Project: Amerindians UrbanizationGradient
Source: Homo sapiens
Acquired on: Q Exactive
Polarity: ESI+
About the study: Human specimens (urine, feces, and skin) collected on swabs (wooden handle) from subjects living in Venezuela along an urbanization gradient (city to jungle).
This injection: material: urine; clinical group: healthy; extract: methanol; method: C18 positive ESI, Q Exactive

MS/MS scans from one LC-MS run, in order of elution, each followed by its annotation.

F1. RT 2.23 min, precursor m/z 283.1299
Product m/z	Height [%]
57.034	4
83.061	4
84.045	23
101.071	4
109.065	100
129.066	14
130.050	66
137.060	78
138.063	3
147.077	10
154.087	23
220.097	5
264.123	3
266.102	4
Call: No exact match. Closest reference: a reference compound, CC=CC=CC(=O)NC(CCC(N)=O)C(=O)O ([M+H]+ 241.1183), shifted by +42.0106 (+C2H2O). So [M+H]+ of C13H18N2O5. Treat the relationship as a lead only.

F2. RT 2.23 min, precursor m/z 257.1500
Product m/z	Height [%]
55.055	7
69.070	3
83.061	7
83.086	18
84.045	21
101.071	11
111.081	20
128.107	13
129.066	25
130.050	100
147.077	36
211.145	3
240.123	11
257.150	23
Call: Likely formula C12H20N2O4 ([M+H]+, ion C12H21N2O4+). Likely class: Carboxylic acids and derivatives.
Possible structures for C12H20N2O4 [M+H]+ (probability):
N(2)-[(2E)-3-methylhex-2-enoyl]-glutamine, CCCC(C)=CC(=O)NC(CCC(N)=O)C(=O)O (0.17)
5-amino-2-(hept-2-enoylamino)-5-oxopentanoic acid, CCCCC=CC(=O)NC(CCC(N)=O)C(=O)O (in silico) (0.06)
other (0.77)

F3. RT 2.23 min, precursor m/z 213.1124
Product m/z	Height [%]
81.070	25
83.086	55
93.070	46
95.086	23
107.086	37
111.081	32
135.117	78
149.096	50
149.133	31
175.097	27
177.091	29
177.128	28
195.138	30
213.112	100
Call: The ion is C11H17O4+.

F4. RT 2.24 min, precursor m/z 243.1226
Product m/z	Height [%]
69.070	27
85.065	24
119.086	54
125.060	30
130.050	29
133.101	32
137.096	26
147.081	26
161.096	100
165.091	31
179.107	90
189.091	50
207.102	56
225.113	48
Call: Likely formula C12H18O5 ([M+H]+, ion C12H19O5+).

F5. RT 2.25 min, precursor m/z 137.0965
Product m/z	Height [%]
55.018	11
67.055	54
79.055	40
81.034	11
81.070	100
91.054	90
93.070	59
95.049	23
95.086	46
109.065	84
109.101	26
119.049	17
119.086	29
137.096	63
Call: The ion is C9H13O+. May be an in-source fragment.

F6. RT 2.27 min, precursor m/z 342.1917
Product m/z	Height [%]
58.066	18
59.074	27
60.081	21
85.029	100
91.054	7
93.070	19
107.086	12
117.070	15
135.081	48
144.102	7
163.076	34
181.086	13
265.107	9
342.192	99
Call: CAR 10:3;O2, C17H27NO6, [M+H]+; acylcarnitine by its class-specific fragments.

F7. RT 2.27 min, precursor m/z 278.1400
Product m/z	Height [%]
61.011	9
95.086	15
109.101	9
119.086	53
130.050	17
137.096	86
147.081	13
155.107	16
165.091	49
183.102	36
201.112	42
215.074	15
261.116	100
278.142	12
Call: Likely formula C12H20O4S ([M+NH4]+, ion C12H24NO4S+).

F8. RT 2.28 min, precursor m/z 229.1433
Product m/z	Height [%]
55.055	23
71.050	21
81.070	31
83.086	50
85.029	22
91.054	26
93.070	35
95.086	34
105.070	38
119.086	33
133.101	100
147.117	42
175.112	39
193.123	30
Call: The ion is C12H21O4+.

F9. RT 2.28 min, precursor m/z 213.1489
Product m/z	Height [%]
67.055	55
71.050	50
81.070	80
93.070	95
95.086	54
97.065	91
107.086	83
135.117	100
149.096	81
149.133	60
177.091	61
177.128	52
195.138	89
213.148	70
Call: The ion is C12H21O3+.

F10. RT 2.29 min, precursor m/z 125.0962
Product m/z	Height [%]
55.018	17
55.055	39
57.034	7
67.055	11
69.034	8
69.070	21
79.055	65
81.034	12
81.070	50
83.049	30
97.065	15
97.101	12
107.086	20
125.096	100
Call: The ion is C8H13O+.

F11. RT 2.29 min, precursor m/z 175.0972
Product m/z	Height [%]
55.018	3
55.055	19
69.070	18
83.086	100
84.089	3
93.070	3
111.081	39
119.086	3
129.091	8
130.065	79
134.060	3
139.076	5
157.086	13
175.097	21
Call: The ion is C8H15O4+. Likely class: Fatty Acyls. May be an in-source fragment.

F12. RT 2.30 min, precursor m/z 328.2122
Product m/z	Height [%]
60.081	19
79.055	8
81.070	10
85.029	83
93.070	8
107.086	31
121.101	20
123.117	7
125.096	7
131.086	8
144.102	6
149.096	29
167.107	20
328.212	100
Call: CAR 10:2;O, C17H29NO5, [M+H]+; acylcarnitine by its class-specific fragments. Only the carbons, unsaturation and extra oxygens of the chain are known.

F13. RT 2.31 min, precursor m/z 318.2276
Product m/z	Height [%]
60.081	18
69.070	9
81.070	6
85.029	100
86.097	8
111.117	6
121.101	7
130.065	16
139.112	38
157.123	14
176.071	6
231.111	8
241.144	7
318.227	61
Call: CAR 9:0;O, C16H31NO5, [M+H]+; acylcarnitine by its class-specific fragments.

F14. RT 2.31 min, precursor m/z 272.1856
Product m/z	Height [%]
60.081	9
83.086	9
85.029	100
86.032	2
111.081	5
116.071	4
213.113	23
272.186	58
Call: acylcarnitine; CAR 7:1; C14H25NO4; [M+H]+. Double-bond position and branching are not determined.

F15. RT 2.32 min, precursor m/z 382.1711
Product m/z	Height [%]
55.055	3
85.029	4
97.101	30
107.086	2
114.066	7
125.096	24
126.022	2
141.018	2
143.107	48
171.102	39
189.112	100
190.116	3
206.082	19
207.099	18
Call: Likely formula C15H24O10 ([M+NH4]+, ion C15H28NO10+).

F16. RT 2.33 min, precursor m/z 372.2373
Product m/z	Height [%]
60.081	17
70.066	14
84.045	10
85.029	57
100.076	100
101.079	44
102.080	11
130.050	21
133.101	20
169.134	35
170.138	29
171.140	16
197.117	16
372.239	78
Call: Level 3: CAR 12:2;O2 | C19H33NO6 | [M+H]+.

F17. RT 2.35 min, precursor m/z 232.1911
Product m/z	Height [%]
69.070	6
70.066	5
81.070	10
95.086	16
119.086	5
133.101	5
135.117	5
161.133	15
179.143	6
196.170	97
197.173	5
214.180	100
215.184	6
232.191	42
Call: Likely formula C12H25NO3 ([M+H]+, ion C12H26NO3+).

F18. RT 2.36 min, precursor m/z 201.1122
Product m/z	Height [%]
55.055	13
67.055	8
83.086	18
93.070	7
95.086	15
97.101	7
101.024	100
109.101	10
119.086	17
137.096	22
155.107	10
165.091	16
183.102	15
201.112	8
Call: The ion is C10H17O4+.

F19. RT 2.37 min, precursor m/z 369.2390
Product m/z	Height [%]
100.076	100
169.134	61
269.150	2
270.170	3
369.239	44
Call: Best ion formula, uncertain: C19H33N2O5+.

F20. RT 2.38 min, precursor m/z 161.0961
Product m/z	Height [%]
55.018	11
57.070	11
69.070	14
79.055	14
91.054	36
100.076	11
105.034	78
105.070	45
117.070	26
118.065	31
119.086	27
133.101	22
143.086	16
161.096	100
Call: The ion is C11H13O+.

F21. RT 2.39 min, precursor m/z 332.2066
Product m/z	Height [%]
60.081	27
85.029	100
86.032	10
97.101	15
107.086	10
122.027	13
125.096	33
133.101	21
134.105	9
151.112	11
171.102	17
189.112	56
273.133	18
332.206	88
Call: acylcarnitine; CAR 9:1;O2; C16H29NO6; [M+H]+.

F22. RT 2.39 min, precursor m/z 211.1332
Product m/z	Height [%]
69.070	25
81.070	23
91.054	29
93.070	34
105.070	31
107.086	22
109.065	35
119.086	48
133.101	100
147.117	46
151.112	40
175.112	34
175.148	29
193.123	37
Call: The ion is C12H19O3+.

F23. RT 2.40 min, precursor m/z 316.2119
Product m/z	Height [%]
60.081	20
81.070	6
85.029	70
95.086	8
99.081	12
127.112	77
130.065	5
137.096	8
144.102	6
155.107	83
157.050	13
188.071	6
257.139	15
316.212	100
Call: Fragments are those of a acylcarnitine. Mass fits CAR 9:1;O, C16H29NO5, as [M+H]+.

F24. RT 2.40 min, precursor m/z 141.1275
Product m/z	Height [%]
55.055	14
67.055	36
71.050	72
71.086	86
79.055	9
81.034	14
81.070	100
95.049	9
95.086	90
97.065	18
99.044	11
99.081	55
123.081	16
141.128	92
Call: The ion is C9H17O+.

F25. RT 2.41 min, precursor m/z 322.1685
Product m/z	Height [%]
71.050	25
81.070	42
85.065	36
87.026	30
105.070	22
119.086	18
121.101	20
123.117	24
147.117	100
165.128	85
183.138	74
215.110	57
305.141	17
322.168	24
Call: Likely formula C14H27NO5S ([M+H]+, ion C14H28NO5S+).

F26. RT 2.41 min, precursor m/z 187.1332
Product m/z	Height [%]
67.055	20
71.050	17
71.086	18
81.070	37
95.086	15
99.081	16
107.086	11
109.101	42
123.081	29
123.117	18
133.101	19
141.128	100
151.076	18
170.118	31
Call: Likely formula C10H18O3 ([M+H]+, ion C10H19O3+).

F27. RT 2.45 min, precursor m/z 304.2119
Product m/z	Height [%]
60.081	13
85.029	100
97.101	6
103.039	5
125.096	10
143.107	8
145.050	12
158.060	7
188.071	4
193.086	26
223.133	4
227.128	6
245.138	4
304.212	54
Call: Lipid: CAR 8:0;O (C15H29NO5, [M+H]+).

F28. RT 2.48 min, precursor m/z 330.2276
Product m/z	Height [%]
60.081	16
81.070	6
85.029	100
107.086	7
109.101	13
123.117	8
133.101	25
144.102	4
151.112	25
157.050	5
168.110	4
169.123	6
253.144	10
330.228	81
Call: Fragments are those of a acylcarnitine. Mass fits CAR 10:1;O, C17H31NO5, as [M+H]+.

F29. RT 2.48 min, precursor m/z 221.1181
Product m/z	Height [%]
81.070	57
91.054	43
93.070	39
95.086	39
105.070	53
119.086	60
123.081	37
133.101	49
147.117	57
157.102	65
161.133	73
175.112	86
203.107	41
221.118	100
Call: The ion is C13H17O3+.

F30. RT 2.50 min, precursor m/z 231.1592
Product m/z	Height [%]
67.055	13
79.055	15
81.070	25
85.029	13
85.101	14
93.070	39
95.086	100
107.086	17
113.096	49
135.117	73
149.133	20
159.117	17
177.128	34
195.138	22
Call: Likely formula C12H22O4 ([M+H]+, ion C12H23O4+).

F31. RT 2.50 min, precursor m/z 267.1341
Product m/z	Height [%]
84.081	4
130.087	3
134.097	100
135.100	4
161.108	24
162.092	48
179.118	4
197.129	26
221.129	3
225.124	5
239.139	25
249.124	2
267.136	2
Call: Likely formula C13H18N2O4 ([M+H]+, ion C13H19N2O4+). Likely class: Carboxylic acids and derivatives.
Possible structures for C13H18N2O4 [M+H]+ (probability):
CC(=O)NC(CCCCn1cccc1C=O)C(=O)O (in silico) (0.19)
other (0.81)

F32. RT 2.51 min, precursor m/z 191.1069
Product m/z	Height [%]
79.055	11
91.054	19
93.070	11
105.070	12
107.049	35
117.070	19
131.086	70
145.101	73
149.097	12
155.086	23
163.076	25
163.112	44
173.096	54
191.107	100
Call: The ion is C12H15O2+.

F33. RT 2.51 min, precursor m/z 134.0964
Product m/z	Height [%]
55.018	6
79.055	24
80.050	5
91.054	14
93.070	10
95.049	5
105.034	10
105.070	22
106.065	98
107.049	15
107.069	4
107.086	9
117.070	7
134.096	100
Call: The ion is C9H12N+.
